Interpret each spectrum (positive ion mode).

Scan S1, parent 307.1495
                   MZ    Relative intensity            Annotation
             307.1489                   100 C12H23N2O7+ (precursor)
             289.1389                    42
             275.1586                    11
             271.1285                    19         C12H19N2O5+
             254.1027                     9          C12H16NO5+
             253.1183                    30         C12H17N2O4+
             235.1077                    45         C12H15N2O3+
             220.9404                    12
             212.0913                     8          C10H14NO4+
             209.0920                    21         C10H13N2O3+
             203.0814                     9         C11H11N2O2+
             195.0654                    20           C10H11O4+
             194.0812                    19          C10H12NO3+
             193.0971                    21         C10H13N2O2+
             177.0659                    21           C9H9N2O2+
             167.0817                    14          C8H11N2O2+
             152.0706                    12           C8H10NO2+
             146.0811                     9           C6H12NO3+
             138.0549                    11            C7H8NO2+
             135.0548                     7            C7H7N2O+
             134.0595                     7             C8H8NO+
             128.0702                     8           C6H10NO2+
             102.0916                    13            C5H12NO+
              86.0605                     9             C4H8NO+
              84.0811                     6             C5H10N+
              84.0447                     6             C4H6NO+
              74.0604                     6             C3H8NO+
              60.0451                     8             C2H6NO+
Assignment: C12H23N2O7+; most likely C12H22N2O7 as [M+H]+. No structure assigned. Estimated probability 0.92. It comes off at 0.7 min.

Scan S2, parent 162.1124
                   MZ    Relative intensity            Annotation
             162.1124                    42 C7H16NO3+ (precursor)
             144.1019                     5           C7H14NO2+
             144.0655                    11
             143.9968                     5
             139.0293                     3
             130.0863                   100           C6H12NO2+
             120.9810                     4
             116.0708                     4           C5H10NO2+
             113.0600                     5             C6H9O2+
             112.0760                    22            C6H10NO+
             106.0866                     9           C4H12NO2+
             102.9706                     6
             102.0917                    10            C5H12NO+
             102.0553                    85            C4H8NO2+
             100.0478                     3
              99.0809                     5             C6H11O+
              88.0762                     5            C4H10NO+
              88.0398                    14            C3H6NO2+
              85.0653                    15              C5H9O+
              84.9602                    20
              84.0813                     9             C5H10N+
              84.0449                     9             C4H6NO+
              74.0607                    17             C3H8NO+
              72.0450                    10             C3H6NO+
              70.0658                     5              C4H8N+
              68.0502                     4
              60.0451                     9             C2H6NO+
              56.0502                     5              C3H6N+
Assignment: The ion is C7H16NO3+. Estimated probability 1.00. It comes off at 0.8 min.

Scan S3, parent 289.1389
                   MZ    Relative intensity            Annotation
             289.1394                   100 C12H21N2O6+ (precursor)
             274.1165                     4        C11H18N2O6+•
             271.1287                    14         C12H19N2O5+
             257.1136                     4         C11H17N2O5+
             254.1027                     3          C12H16NO5+
             253.1190                     4         C12H17N2O4+
             235.1077                     3         C12H15N2O3+
             230.1263                     4
             229.1197                     5         C10H17N2O4+
             212.0920                     3          C10H14NO4+
             194.0811                     6          C10H12NO3+
             193.0972                     3         C10H13N2O2+
             166.0860                     3           C9H12NO2+
             153.0549                     3             C8H9O3+
             152.0708                     5           C8H10NO2+
             138.0553                     3            C7H8NO2+
             135.0442                     4             C8H7O2+
             134.0602                     3             C8H8NO+
             130.0864                     3           C6H12NO2+
             125.0712                     3            C6H9N2O+
             102.0554                     4            C4H8NO2+
              98.0607                     4             C5H8NO+
              86.0971                     4             C5H12N+
              84.0450                     4             C4H6NO+
              76.0399                     3            C2H6NO2+
              74.0607                     3             C3H8NO+
              72.0815                     3             C4H10N+
              70.0659                     3              C4H8N+
Assignment: The ion is C12H21N2O6+. This ion alone may not settle the call. Estimated probability 0.92. It comes off at 0.8 min.

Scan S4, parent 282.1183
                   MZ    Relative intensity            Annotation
             282.1187                   100 C10H20NO8+ (precursor)
             264.1342                     4
             264.1081                    52          C10H18NO7+
             259.0401                     7
             250.0923                    30           C9H16NO7+
             246.0974                    24          C10H16NO6+
             232.0819                    26           C9H14NO6+
             228.0870                     5          C10H14NO5+
             220.1541                     4
             214.0712                     7           C9H12NO5+
             196.0609                     6           C9H10NO4+
             180.0880                     4           C6H14NO5+
             168.0656                     4           C8H10NO3+
             162.0764                     4           C6H12NO4+
             132.1020                    16           C6H14NO2+
             120.0657                    37           C4H10NO3+
             116.0709                     8           C5H10NO2+
             112.0398                     4            C5H6NO2+
             103.0393                     7             C4H7O3+
             102.0554                    25            C4H8NO2+
              98.0605                     6             C5H8NO+
              97.0289                     5             C5H5O2+
              85.0289                     7             C4H5O2+
              84.0449                     5             C4H6NO+
              74.0607                    18             C3H8NO+
              70.0657                     5              C4H8N+
              60.0452                     9             C2H6NO+
              57.0706                     4               C4H9+
Assignment: C10H20NO8+; most likely C10H19NO8 as [M+H]+. No structure assigned. Estimated probability 0.97. It comes off at 0.8 min.

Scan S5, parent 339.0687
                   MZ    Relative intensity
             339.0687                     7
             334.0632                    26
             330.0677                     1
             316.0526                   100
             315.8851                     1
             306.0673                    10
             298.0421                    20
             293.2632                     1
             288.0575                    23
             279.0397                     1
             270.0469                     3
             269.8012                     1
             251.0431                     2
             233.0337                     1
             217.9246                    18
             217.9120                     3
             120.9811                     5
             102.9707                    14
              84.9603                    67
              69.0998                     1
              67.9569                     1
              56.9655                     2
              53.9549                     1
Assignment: Unknown. It comes off at 1.0 min.

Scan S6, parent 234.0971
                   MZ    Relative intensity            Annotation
             234.0973                    64 C9H16NO6+ (precursor)
             219.8865                     8
             217.0943                     4
             216.0867                     4           C9H14NO5+
             200.0917                    73
             188.0917                     2
             187.0842                     2
             186.0761                   100           C8H12NO4+
             184.0604                     2
             182.0811                     5
             180.0653                     4
             170.0813                     2
             168.0655                    19           C8H10NO3+
             164.0705                     3
             156.0655                     6           C7H10NO3+
             152.0707                     5           C8H10NO2+
             142.0863                     1
             142.0499                     1
             141.0545                     1
             140.0705                     8           C7H10NO2+
             139.0392                     2
             138.0551                     2
             126.0551                     2
             123.0443                     2
             122.0604                     3
             110.0603                     2
              98.0604                     2
              60.0451                     2
Assignment: C9H16NO6+; most likely C9H15NO6 as [M+H]+. No structure assigned. Estimated probability 0.75. It comes off at 1.5 min.

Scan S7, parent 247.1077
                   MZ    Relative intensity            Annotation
             247.1076                   100 C13H15N2O3+ (precursor)
             230.0815                     1
             229.1329                     1
             229.1187                     1
             229.0970                    33         C13H13N2O2+
             218.2120                     2
             218.1988                     7
             215.1026                     1
             201.1237                     1
             201.1022                     3          C12H13N2O+
             201.0923                     1
             187.0754                     1
             174.0785                     2
             156.0658                     1
             141.1019                     1
             139.0389                     1
             132.1017                     1
             127.0395                     2             C6H7O3+
             126.0550                     2            C6H8NO2+
             116.0709                     1
             111.0444                     1
             103.0391                     1
              97.0287                     1             C5H5O2+
              86.0969                     3
              85.0290                     1
              83.0497                     1
              81.0704                     1
              72.0816                     1
Assignment: The ion is C13H15N2O3+. Estimated probability 1.00. It comes off at 1.7 min.

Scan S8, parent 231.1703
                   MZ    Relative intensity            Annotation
             231.1694                    15 C11H23N2O3+ (precursor)
             220.0181                     6
             220.0052                     2
             217.1439                     3
             214.0894                     6
             199.0548                     3
             195.0765                     9
             185.1652                     3
             183.0416                     2
             167.0819                     4
             167.0709                     2
             158.0270                     5
             153.1271                     2
             153.0660                     3
             141.0006                     3
             139.1120                     2
             138.0551                     2
             135.1170                     2
             132.1019                    10           C6H14NO2+
             126.0552                     4
             111.0446                     2
              98.0607                     2
              93.0705                     2
              86.0970                    39             C5H12N+
              84.0450                     2
              83.0499                     2
              72.0814                   100             C4H10N+
              55.0550                     5               C4H7+
Assignment: C11H23N2O3+; most likely C11H22N2O3 as [M+H]+. No structure assigned. Estimated probability 0.95. It comes off at 1.7 min.
Chance of each structure for C11H22N2O3 [M+H]+: Valylleucine, CC(C)CC(NC(=O)C(N)C(C)C)C(=O)O (8%) | ValylIsoleucine, CCC(C)C(NC(=O)C(N)C(C)C)C(=O)O (5%) | not listed (87%)

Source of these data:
Source given for the study: environmental samples
Method: laboratory 8
Material: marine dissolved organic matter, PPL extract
Extract: PPL solid-phase extraction
Data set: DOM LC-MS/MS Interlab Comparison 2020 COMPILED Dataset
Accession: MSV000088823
